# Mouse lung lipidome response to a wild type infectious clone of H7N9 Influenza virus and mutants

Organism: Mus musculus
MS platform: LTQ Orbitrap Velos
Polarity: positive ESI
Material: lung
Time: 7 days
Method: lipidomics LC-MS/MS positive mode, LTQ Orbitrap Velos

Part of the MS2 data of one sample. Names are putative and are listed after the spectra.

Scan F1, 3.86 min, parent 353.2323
91.0545,7(C7H7+) 92.9119,4 93.0699,25(C7H9+) 99.0802,8(C6H11O+) 101.0597,63(C5H9O2+) 105.0701,5(C8H9+) 111.0441,100(C6H7O2+) 111.1172,4 117.0703,8(C9H9+) 119.0854,14(C9H11+) 123.1166,5(C9H15+) 127.0154,20 129.0545,24(C6H9O3+) 131.0851,5(C10H11+) 133.1010,6(C10H13+) 145.1013,4 157.1009,16(C12H13+ (C8H20O5 lost)) 167.0854,4(C13H11+ (C7H22O5 lost)) 173.1322,6(C13H17+ (C7H16O5 lost)) 181.0858,16(C10H13O3+ (C10H20O2 lost)) 183.1174,6(C14H15+ (C6H18O5 lost)) 185.0964,12(C13H13O+ (C7H20O4 lost)) 185.8872,4 189.1632,37(C14H21+ (C6H12O5 lost)) 191.1422,14(C13H19O+ (C7H14O4 lost)) 203.1064,10 207.1745,19(C14H23O+ (C6H10O4 lost)) 209.1526,4 215.1442,5 227.0682,13 233.1536,14(C15H21O2+ (C5H12O3 lost)) 253.1930,6 271.2070,7(C19H27O+ (CH6O4 lost)) 299.1991,10 317.2106,21(C20H29O3+ (2 H2O lost)) 335.2237,7
Scan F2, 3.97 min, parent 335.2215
92.8590,5 93.0699,6(C7H9+) 99.0445,11(C5H7O2+) 101.0598,9(C5H9O2+) 107.0852,8(C8H11+) 109.0286,8(C6H5O2+) 111.0439,19(C6H7O2+) 117.0707,7(C9H9+) 119.0854,7(C9H11+) 121.0655,5(C8H9O+) 121.1010,5(C9H13+) 131.0862,6(C10H11+) 143.0791,5 157.1016,6(C12H13+ (C8H18O4 lost)) 173.1328,8(C13H17+ (C7H14O4 lost)) 175.0564,5 181.0867,19(C10H13O3+ (C10H18O lost)) 185.0961,6 189.1641,17(C14H21+ (C6H10O4 lost)) 191.1424,12(C13H19O+ (C7H12O3 lost)) 201.1272,11(C14H17O+ (C6H14O3 lost)) 203.1075,8(C13H15O2+ (C7H16O2 lost)) 205.1210,6 207.1777,7 217.0332,6 233.1538,14(C15H21O2+ (C5H10O2 lost)) 253.1934,7 271.2059,14(C19H27O+ (CH2O2 + H2O lost)) 281.1904,12(C20H25O+ (3 H2O lost)) 286.2347,5 289.2151,10(C19H29O2+ (CH2O2 lost)) 299.2010,54(C20H27O2+ (2 H2O lost)) 317.2111,100(C20H29O3+ (H2O lost)) 335.2207,91(C20H31O4+ precursor)
Scan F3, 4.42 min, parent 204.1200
130.0861,1(C6H12NO2+ (C3H6O2 lost)) 142.1591,2 143.1623,4 144.1019,3(C7H14NO2+ (C2H4O2 lost)) 144.1658,1 145.0495,18(C6H9O4+ (C3H9N lost)) 155.1176,1 187.1441,4 204.1230,100(C9H18NO4+ precursor)
Scan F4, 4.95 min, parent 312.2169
123.1169,8(C9H15+ (C8H15NO4 lost)) 144.1016,4(C7H14NO2+ (C10H16O2 lost)) 151.1118,28(C10H15O+ (C7H15NO3 lost)) 169.1224,36(C10H17O2+ (C7H13NO2 lost)) 253.1434,100(C14H21O4+ (C3H9N lost)) 312.2170,96(C17H30NO4+ precursor)
Scan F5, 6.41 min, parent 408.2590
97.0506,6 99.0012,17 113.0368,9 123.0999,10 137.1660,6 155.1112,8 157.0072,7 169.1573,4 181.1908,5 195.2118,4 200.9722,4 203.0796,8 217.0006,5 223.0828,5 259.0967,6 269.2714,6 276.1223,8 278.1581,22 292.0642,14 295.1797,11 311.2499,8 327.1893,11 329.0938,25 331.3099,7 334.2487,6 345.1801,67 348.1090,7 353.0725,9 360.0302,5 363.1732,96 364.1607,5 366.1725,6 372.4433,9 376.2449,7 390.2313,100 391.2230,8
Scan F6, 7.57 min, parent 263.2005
91.0544,4(C7H7+ (C10H20O2 lost)) 93.0701,15(C7H9+ (C10H18O2 lost)) 95.0857,9(C7H11+ (C10H16O2 lost)) 105.0700,8(C8H9+ (C9H18O2 lost)) 107.0857,13(C8H11+ (C9H16O2 lost)) 109.1014,8(C8H13+ (C9H14O2 lost)) 119.0857,13(C9H11+ (C8H16O2 lost)) 121.1013,19(C9H13+ (C8H14O2 lost)) 123.1169,4(C9H15+ (C8H12O2 lost)) 131.0856,6(C10H11+ (C7H16O2 lost)) 133.1013,15(C10H13+ (C7H14O2 lost)) 135.1170,19(C10H15+ (C7H12O2 lost)) 145.1013,4(C11H13+ (C6H14O2 lost)) 147.0806,6(C10H11O+ (C7H16O lost)) 147.1170,16(C11H15+ (C6H12O2 lost)) 149.0961,5(C10H13O+ (C7H14O lost)) 149.1326,17(C11H17+ (C6H10O2 lost)) 157.1013,5 161.0962,9(C11H13O+ (C6H14O lost)) 161.1325,17(C12H17+ (C5H10O2 lost)) 163.1482,11(C12H19+ (C5H8O2 lost)) 171.1167,7 175.1118,10(C12H15O+ (C5H12O lost)) 179.1067,8(C11H15O2+ (C6H12 lost)) 185.1325,5(C14H17+ (C3H10O2 lost)) 189.1274,8(C13H17O+ (C4H10O lost)) 193.1223,11(C12H17O2+ (C5H10 lost)) 203.1434,4(C14H19O+ (C3H8O lost)) 203.1794,23(C15H23+ (C2H4O2 lost)) 207.1380,14(C13H19O2+ (C4H8 lost)) 217.1586,7(C15H21O+ (C2H6O lost)) 217.1951,4(C16H25+ (CH2O2 lost)) 221.1536,10(C14H21O2+ (C3H6 lost)) 227.1795,11(C17H23+ (2 H2O lost)) 245.1902,16(C17H25O+ (H2O lost)) 263.2007,100(C17H27O2+ precursor)
Scan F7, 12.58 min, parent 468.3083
104.1072,51(C5H14NO+) 184.0734,100(C5H15NO4P+) 258.1103,2 285.2426,4(C17H33O3+ (C5H14NO4P lost)) 450.2980,12(C22H45NO6P+ (H2O lost)) 468.3084,20(C22H47NO7P+ precursor)
Scan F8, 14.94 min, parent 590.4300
104.1071,23 121.0648,18(C8H9O+) 131.0702,6(C6H11O3+) 133.0859,100 146.9811,3 147.0804,10(C10H11O+) 149.0963,4 163.1121,4 165.0909,30(C10H13O2+) 167.1066,3 175.0963,3 177.1121,29 191.1067,6(C12H15O2+) 193.1219,2 209.1170,14(C12H17O3+) 211.1326,3 221.1389,5 235.1324,4 247.2056,34(C17H27O+) 273.2212,8(C19H29O+) 291.2318,79(C19H31O2+) 315.1804,3 317.2490,3 335.2581,9 359.2070,3 403.2314,3 447.2586,13(C22H39O9+ (C9H21N lost)) 531.2477,44 573.3984,10(C31H57O9+ (NH3 lost))
Scan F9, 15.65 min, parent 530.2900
91.0542,8(C7H7+) 93.0700,8(C7H9+) 95.0856,9(C7H11+) 100.1122,4(C6H14N+) 103.0390,100(C4H7O3+) 105.0700,9(C8H9+) 107.0855,7(C8H11+) 117.0699,5(C9H9+) 119.0855,17(C9H11+) 121.0649,5(C8H9O+) 121.1011,8(C9H13+) 131.0853,7(C10H11+) 133.0858,21(C6H13O3+) 133.1012,10(C10H13+) 145.1011,4 147.1166,7(C11H15+) 157.0495,25(C7H9O4+) 157.1013,8(C12H13+) 161.1326,4(C12H17+) 165.0907,12(C10H13O2+) 171.1164,7(C13H15+) 177.1124,8(C8H17O4+) 185.1316,4(C14H17+) 187.1479,4 189.1634,4(C14H21+) 203.1791,30(C15H23+) 209.1174,6(C12H17O3+) 225.1122,9(C12H17O4+) 226.0473,4(C6H13NO6P+) 247.2062,4(C17H27O+) 269.2263,20(C20H29+) 291.2313,15(C19H31O2+) 330.2793,9(C22H36NO+) 359.2063,24 389.2672,85(C24H37O4+ (C2H8NO4P lost)) 485.3456,10
Scan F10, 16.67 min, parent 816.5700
95.0855,13(C7H11+) 109.1006,8(C8H13+) 121.1019,8(C9H13+) 123.1162,12(C9H15+) 124.9121,6 168.0968,6 184.0732,92 194.1017,5(C7H16NO5+) 251.1936,5 284.0596,5 341.3047,7(C21H41O3+) 361.7739,5 630.5431,8 631.5617,100 636.3124,6 765.5440,5
Scan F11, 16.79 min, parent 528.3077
91.0544,26(C7H7+) 93.0700,32(C7H9+) 95.0857,22(C7H11+) 97.0647,7(C6H9O+) 98.9846,6(H4O4P+) 105.0700,24(C8H9+) 107.0856,21(C8H11+) 109.1014,9(C8H13+) 110.0624,4 117.0703,10(C9H9+) 119.0854,28(C9H11+) 121.1011,21(C9H13+) 125.0000,13(C2H6O4P+) 129.0702,6(C10H9+) 131.0855,18(C10H11+) 133.1011,21(C10H13+) 135.0807,7(C9H11O+) 135.1168,10(C10H15+) 137.0946,4 143.0845,4 145.0027,4 145.1011,17(C11H13+) 147.1167,11(C11H15+) 157.1007,7(C12H13+) 161.1312,8 163.0152,20(C5H8O4P+) 163.1469,5 171.1154,4 173.1315,7 184.0731,82(C5H15NO4P+) 185.1305,4 191.1430,9(C13H19O+) 356.2945,9(C24H38NO+ (C3H9O6P lost)) 387.2888,100(C25H39O3+ (C2H8NO4P lost)) 429.2649,4 469.2707,11(C25H42O6P+ (C2H5NO lost))
Scan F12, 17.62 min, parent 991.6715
104.1071,59(C5H14NO+) 184.0732,91(C5H15NO4P+) 258.1102,2 313.2737,2 478.3287,19(C24H49NO6P+) 496.3393,100(C24H51NO7P+)
Scan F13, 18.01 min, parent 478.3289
125.0000,3(C2H6O4P+) 163.0157,5(C5H8O4P+) 181.0262,2(C5H10O5P+) 184.0734,1(C5H15NO4P+) 239.2373,1(C16H31O+) 283.2638,1(C18H35O2+ (C6H14NO4P lost)) 419.2565,18(C21H40O6P+ (C3H9N lost)) 420.2600,3 478.3293,100(C24H49NO6P+ precursor)
Scan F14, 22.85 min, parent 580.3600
95.0856,6(C7H11+) 97.1015,4 99.0442,14(C5H7O2+) 109.1014,5(C8H13+) 111.1170,2 123.1171,3 124.0758,9(C7H10NO+) 173.0807,7(C8H13O4+) 184.0734,8(C5H15NO4P+) 267.2682,5(C18H35O+) 282.0209,2 310.3109,3 314.0306,3 341.3044,5(C21H41O3+) 395.3152,14(C24H43O4+ (C4H12NO5P lost)) 439.3416,100(C26H47O5+ (C2H8NO4P lost)) 524.2655,4
Scan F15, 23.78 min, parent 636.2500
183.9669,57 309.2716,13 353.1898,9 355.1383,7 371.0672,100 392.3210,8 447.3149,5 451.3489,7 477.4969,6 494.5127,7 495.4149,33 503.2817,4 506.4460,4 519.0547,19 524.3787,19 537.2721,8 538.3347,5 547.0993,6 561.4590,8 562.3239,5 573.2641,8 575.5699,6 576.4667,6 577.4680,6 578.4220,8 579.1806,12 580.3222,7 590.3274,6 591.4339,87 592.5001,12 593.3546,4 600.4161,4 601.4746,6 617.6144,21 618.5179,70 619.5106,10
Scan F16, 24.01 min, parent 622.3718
95.0856,4(C7H11+) 97.1012,3 109.1012,4 113.0598,15(C6H9O2+) 123.0441,2 123.1167,2 141.0546,17(C7H9O3+) 184.0732,82(C5H15NO4P+) 215.0912,5(C10H15O5+) 267.2682,4(C18H35O+) 341.3047,7(C21H41O3+) 395.3154,4(C24H43O4+) 481.3522,100(C28H49O6+ (C2H8NO4P lost))
Scan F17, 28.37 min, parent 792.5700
184.1167,2 605.6190,13 606.5598,16(C35H77NO4P+ (C7H6O6 lost)) 607.5641,100(C39H75O4+ (C3H8NO6P lost)) 651.5615,16 652.5732,5 692.4658,6 694.6719,2 699.5024,3 716.3740,7 749.5432,2 756.5616,3 761.5391,6 774.5710,30
Scan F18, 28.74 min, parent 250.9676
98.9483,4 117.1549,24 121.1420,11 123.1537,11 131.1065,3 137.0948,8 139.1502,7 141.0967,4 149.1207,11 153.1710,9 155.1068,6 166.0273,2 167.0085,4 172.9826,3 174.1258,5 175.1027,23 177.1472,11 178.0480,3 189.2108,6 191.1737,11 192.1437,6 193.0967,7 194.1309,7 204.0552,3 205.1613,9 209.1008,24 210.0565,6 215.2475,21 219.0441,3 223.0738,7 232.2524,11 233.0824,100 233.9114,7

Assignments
F1 (353.2323): Ion formula probably C20H33O5+.
F2 (335.2215): The ion is C20H31O4+.
F3 (204.1200): The ion is C9H18NO4+.
F4 (312.2169): The ion is C17H30NO4+.
F5 (408.2590): No confident match or formula.
F6 (263.2005): The ion is C17H27O2+.
F7 (468.3083): LPC 14:0, C22H46NO7P, [M+H]+; lysophosphatidylcholine by its class-specific fragments.
F8 (590.4300): The ion is C31H60NO9+.
F9 (530.2900): The ion is C26H45NO8P+. Likely class: Glycerophospholipids.
F10 (816.5700): Fragments are those of a phosphatidylserine. Mass fits PS 38:2, C44H82NO10P, as [M+H]+.
F11 (528.3077): The ion is C27H47NO7P+. Likely class: Glycerophospholipids.
F12 (991.6715): The ion is C48H101N2O14P2+.
F13 (478.3289): The ion is C24H49NO6P+.
F14 (580.3600): The ion is C28H55NO9P+.
F15 (636.2500): No annotation.
F16 (622.3718): The ion is C30H57NO10P+.
F17 (792.5700): Fragments are those of a phosphatidylserine. Mass fits PS 36:0, C42H82NO10P, as [M+H]+.
F18 (250.9676): No confident match or formula.
